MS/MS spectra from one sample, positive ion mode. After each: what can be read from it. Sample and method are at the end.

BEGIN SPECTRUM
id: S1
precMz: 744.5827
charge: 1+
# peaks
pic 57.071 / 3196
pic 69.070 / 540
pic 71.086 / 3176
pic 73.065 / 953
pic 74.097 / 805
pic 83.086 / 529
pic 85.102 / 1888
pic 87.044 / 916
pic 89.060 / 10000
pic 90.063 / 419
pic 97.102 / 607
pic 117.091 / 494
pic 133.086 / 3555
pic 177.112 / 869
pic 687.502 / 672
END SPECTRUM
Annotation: C38H82NO12+; most likely C38H78O12 as [M+NH4]+. No structure assigned. Class: Organooxygen compounds. Confidence 0.97. Retention 632 s.
Assigned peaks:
  57.071: C4H9+
  69.070: C5H9+
  71.086: C5H11+
  73.065: C4H9O+
  83.086: C6H11+
  85.102: C6H13+
  87.044: C4H7O2+
  89.060: C4H9O2+
  97.102: C7H13+
  117.091: C6H13O2+
  177.112: C8H17O4+
Chance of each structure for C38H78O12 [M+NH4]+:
  CCCCCCCCCCCCCCCCOCCOCCOCCOCCOCCOCCOCCOCCOCCOCCOCCO 44%
  other 56%

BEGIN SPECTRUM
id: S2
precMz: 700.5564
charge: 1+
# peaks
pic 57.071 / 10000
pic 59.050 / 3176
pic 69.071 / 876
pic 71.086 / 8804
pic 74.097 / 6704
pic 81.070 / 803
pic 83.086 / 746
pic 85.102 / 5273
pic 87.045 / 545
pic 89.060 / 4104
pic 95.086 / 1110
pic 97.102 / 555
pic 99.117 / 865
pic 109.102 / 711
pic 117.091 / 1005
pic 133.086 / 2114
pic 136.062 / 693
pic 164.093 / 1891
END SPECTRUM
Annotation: The ion is C36H78NO11+. Confidence 0.98. Retention 630 s.
Assigned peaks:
  57.071: C4H9+
  59.050: C3H7O+
  69.071: C5H9+
  71.086: C5H11+
  81.070: C6H9+
  83.086: C6H11+
  85.102: C6H13+
  87.045: C4H7O2+
  89.060: C4H9O2+
  95.086: C7H11+
  97.102: C7H13+
  99.117: C7H15+
  109.102: C8H13+
  117.091: C6H13O2+

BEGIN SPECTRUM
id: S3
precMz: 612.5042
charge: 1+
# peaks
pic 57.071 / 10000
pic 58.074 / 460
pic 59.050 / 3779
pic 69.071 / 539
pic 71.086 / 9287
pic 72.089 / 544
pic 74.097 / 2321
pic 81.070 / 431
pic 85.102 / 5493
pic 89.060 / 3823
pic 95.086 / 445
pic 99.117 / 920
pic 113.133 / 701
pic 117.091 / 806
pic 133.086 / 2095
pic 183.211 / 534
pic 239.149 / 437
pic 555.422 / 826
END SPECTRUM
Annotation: The ion is C32H70NO9+. Confidence 0.93. Retention 632 s.
Assigned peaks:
  57.071: C4H9+
  59.050: C3H7O+
  69.071: C5H9+
  71.086: C5H11+
  81.070: C6H9+
  85.102: C6H13+
  95.086: C7H11+
  99.117: C7H15+
  113.133: C8H17+
  117.091: C6H13O2+
  183.211: C13H27+
  239.149: C10H23O6+

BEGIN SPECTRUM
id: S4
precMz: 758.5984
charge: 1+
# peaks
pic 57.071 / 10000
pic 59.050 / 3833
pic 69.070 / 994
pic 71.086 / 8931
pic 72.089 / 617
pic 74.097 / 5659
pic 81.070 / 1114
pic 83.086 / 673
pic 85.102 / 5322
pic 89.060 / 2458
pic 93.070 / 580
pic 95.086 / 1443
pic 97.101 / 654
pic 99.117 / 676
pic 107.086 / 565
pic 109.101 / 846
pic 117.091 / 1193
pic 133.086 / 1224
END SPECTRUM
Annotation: The ion is C39H84NO12+. Class: Organooxygen compounds. Confidence 0.91. Retention 639 s.
Assigned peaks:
  57.071: C4H9+
  59.050: C3H7O+
  69.070: C5H9+
  71.086: C5H11+
  81.070: C6H9+
  83.086: C6H11+
  85.102: C6H13+
  89.060: C4H9O2+
  93.070: C7H9+
  95.086: C7H11+
  97.101: C7H13+
  99.117: C7H15+
  107.086: C8H11+
  109.101: C8H13+
  117.091: C6H13O2+

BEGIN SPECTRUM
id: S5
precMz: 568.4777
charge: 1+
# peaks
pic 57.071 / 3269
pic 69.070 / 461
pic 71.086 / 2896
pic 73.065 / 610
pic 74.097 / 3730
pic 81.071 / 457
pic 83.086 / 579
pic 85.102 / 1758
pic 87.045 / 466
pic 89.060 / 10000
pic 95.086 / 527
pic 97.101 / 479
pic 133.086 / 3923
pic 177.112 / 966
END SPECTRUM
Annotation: The ion is C30H66NO8+. Class: Organooxygen compounds. Confidence 1.00. Retention 637 s.
Assigned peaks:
  57.071: C4H9+
  69.070: C5H9+
  71.086: C5H11+
  73.065: C4H9O+
  81.071: C6H9+
  83.086: C6H11+
  85.102: C6H13+
  87.045: C4H7O2+
  95.086: C7H11+
  97.101: C7H13+

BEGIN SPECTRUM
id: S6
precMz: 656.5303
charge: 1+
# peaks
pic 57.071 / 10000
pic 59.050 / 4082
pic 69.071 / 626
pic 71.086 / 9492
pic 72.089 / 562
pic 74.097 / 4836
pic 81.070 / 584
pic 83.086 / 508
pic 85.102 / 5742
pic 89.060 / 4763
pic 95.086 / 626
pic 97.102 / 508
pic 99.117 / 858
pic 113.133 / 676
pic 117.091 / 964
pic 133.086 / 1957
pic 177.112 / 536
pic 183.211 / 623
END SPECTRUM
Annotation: The ion is C34H74NO10+. Confidence 0.99. Retention 631 s.
Assigned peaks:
  57.071: C4H9+
  59.050: C3H7O+
  69.071: C5H9+
  71.086: C5H11+
  81.070: C6H9+
  83.086: C6H11+
  85.102: C6H13+
  95.086: C7H11+
  97.102: C7H13+
  99.117: C7H15+
  113.133: C8H17+
  117.091: C6H13O2+
  183.211: C13H27+

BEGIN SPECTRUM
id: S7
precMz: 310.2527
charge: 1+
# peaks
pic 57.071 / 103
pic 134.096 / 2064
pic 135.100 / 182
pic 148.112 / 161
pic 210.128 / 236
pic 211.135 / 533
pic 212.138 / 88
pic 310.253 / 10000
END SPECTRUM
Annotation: The ion is C22H32N+. Confidence 1.00. Retention 631 s.
Assigned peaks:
  57.071: C4H9+
  134.096: C9H12N+
  148.112: C10H14N+
  210.128: C15H16N+
  211.135: C15H17N+•
  310.253: C22H32N+ (precursor)

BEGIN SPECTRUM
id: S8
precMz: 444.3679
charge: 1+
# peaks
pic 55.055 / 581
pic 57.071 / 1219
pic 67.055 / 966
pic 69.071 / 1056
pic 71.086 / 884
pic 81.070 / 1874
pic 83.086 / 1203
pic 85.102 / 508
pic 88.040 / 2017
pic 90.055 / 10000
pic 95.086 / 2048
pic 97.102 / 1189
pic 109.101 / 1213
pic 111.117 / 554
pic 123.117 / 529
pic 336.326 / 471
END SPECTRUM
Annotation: C25H50NO5+; most likely C25H49NO5 as [M+H]+. No structure assigned. Confidence 0.80. Retention 634 s.
Assigned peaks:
  55.055: C4H7+
  57.071: C4H9+
  67.055: C5H7+
  69.071: C5H9+
  71.086: C5H11+
  81.070: C6H9+
  83.086: C6H11+
  85.102: C6H13+
  88.040: C3H6NO2+
  90.055: C3H8NO2+
  95.086: C7H11+
  97.102: C7H13+
  109.101: C8H13+
  111.117: C8H15+
  336.326: C22H42NO+

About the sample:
Source given for the study: environmental samples
Mass spectrometer: Q Exactive HF
Preparation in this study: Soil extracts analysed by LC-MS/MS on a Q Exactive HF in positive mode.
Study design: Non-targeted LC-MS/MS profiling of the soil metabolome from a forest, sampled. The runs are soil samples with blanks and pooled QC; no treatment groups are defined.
Method: positive mode LC-MS/MS, Q Exactive HF
Setting: forest
Material: forest soil
Dataset: Tuebingen Forest Soil Meta-Metabolome
